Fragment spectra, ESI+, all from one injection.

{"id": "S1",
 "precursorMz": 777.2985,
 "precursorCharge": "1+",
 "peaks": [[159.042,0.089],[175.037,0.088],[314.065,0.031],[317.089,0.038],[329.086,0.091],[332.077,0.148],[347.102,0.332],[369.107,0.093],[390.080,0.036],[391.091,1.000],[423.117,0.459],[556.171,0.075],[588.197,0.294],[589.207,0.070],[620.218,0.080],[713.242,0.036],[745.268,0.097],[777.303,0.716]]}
Unassigned. Observed at 3.0 min.

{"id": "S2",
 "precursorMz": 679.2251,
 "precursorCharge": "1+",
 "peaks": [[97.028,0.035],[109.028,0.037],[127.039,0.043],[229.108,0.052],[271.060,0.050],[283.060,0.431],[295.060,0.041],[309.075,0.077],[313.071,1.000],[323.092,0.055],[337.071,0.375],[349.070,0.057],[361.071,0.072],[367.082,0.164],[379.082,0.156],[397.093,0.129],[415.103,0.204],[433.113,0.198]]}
Likely formula C32H38O16 ([M+H]+, ion C32H39O16+). Confidence 0.99. Observed at 2.9 min.
Assigned peaks: 433.113 C21H21O10+; 415.103 C21H19O9+; 397.093 C21H17O8+; 379.082 C21H15O7+; 367.082 C20H15O7+; 361.071 C21H13O6+; 349.070 C20H13O6+; 337.071 C19H13O6+; 323.092 C19H15O5+; 313.071 C17H13O6+; 309.075 C18H13O5+; 295.060 C17H11O5+; 283.060 C16H11O5+; 271.060 C15H11O5+; 229.108 C11H17O5+; 127.039 C6H7O3+

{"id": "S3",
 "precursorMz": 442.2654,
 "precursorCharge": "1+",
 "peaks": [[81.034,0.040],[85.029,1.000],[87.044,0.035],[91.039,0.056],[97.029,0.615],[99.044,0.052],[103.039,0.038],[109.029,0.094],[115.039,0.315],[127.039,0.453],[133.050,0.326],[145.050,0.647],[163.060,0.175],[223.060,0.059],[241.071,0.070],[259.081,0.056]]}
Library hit: 2-octoxy-6-[[(2S,3R,4S,5R)-3,4,5-trihydroxyoxan-2-yl]oxymethyl]oxane-3,4,5-triol; C19H36O10; [M+NH4]+; C(CCCCCCC)OC1OC(COC2OCC(O)C(O)C2O)C(O)C(O)C1O. Regioisomers cannot be ruled out by MS2. Class: Lipids and lipid-like molecules > Fatty Acyls. Observed at 3.1 min.
Assigned peaks: 241.071 C11H13O6+; 223.060 C11H11O5+; 163.060 C6H11O5+; 145.050 C6H9O4+; 133.050 C5H9O4+; 127.039 C6H7O3+; 115.039 C5H7O3+; 109.029 C6H5O2+; 103.039 C4H7O3+; 99.044 C5H7O2+; 97.029 C5H5O2+; 91.039 C3H7O3+; 87.044 C4H7O2+; 85.029 C4H5O2+

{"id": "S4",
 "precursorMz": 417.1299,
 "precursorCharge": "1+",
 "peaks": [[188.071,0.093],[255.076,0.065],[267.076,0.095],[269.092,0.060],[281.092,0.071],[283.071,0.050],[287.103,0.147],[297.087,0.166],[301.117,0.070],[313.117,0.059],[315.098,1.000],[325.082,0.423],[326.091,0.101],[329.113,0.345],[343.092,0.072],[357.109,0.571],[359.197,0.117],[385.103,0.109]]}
Likely formula C20H20N2O8 ([M+H]+, ion C20H21N2O8+). Confidence 0.94. Observed at 3.0 min.
Assigned peaks: 385.103 C19H17N2O7+ (CH4O lost); 357.109 C18H17N2O6+ (C2H4O2 lost); 343.092 C17H15N2O6+ (C3H6O2 lost); 329.113 C17H17N2O5+ (C3H4O3 lost); 326.091 C17H14N2O5+•; 325.082 C17H13N2O5+ (C3H8O3 lost); 315.098 C16H15N2O5+ (C4H6O3 lost); 297.087 C16H13N2O4+ (C4H8O4 lost); 287.103 C15H15N2O4+ (C5H6O4 lost); 283.071 C15H11N2O4+ (C5H10O4 lost); 281.092 C16H13N2O3+ (C4H8O5 lost); 269.092 C15H13N2O3+ (C5H8O5 lost); 267.076 C15H11N2O3+ (C5H10O5 lost); 255.076 C14H11N2O3+ (C6H10O5 lost); 188.071 C11H10NO2+

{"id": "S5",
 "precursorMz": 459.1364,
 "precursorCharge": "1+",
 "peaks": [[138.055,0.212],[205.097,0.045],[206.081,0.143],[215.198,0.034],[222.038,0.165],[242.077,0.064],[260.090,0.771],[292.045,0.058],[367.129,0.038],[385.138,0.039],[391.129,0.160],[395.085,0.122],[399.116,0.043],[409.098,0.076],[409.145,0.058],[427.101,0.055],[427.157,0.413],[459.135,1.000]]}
Not annotated. Observed at 2.9 min.

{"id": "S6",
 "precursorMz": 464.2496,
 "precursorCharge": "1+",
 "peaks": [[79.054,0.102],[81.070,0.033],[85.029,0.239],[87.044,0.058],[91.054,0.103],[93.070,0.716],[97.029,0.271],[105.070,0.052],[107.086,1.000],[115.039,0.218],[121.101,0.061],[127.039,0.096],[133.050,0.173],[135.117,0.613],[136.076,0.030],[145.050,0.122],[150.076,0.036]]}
Level 3: C21H34O10 | [M+NH4]+ | CC1(C)C2CC=C(COC3OC(COC4OCC(O)(CO)C4O)C(O)C(O)C3O)C1C2 or isomer. (Prenol lipids). Observed at 3.1 min.
Assigned peaks: 150.076 C5H12NO4+; 145.050 C6H9O4+; 135.117 C10H15+; 133.050 C5H9O4+; 127.039 C6H7O3+; 115.039 C5H7O3+; 107.086 C8H11+; 105.070 C8H9+; 97.029 C5H5O2+; 93.070 C7H9+; 91.054 C7H7+; 87.044 C4H7O2+; 85.029 C4H5O2+; 79.054 C6H7+

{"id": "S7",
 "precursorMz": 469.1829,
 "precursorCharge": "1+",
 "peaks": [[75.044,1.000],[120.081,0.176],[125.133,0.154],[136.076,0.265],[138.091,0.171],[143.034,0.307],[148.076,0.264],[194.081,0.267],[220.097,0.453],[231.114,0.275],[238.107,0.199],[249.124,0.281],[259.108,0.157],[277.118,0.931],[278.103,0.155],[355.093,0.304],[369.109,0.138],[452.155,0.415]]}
The ion is C21H29N2O10+. Confidence 0.95. Observed at 3.0 min.
Assigned peaks: 452.155 C21H26NO10+ (NH3 lost); 369.109 C19H17N2O6+ (C2H12O4 lost); 355.093 C18H15N2O6+ (C3H14O4 lost); 278.103 C14H16NO5+ (C7H13NO5 lost); 277.118 C14H17N2O4+ (C7H12O6 lost); 259.108 C14H15N2O3+; 249.124 C13H17N2O3+; 238.107 C12H16NO4+; 231.114 C13H15N2O2+; 220.097 C12H14NO3+; 194.081 C10H12NO3+; 148.076 C9H10NO+; 143.034 C6H7O4+; 138.091 C8H12NO+; 136.076 C8H10NO+; 125.133 C9H17+; 120.081 C8H10N+; 75.044 C3H7O2+

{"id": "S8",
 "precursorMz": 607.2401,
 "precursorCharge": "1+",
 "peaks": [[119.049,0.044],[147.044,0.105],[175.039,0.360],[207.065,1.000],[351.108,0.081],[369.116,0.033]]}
The ion is C30H39O13+. Confidence 0.98. Observed at 3.1 min.
Assigned peaks: 351.108 C17H19O8+; 207.065 C11H11O4+; 175.039 C10H7O3+; 147.044 C9H7O2+; 119.049 C8H7O+

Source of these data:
Species: Cucumis melo (melon)
Mass spectrometer: Q Exactive
Study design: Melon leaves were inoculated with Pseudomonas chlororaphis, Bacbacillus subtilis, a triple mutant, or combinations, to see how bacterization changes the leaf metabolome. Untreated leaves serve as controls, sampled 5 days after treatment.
Run details: material: leaves; time: 5 days; treatment: co-inoculation Pseudomonas chlororaphis 1606 + Bacillus subtilis 3610
Study: bacterized leaves
Repository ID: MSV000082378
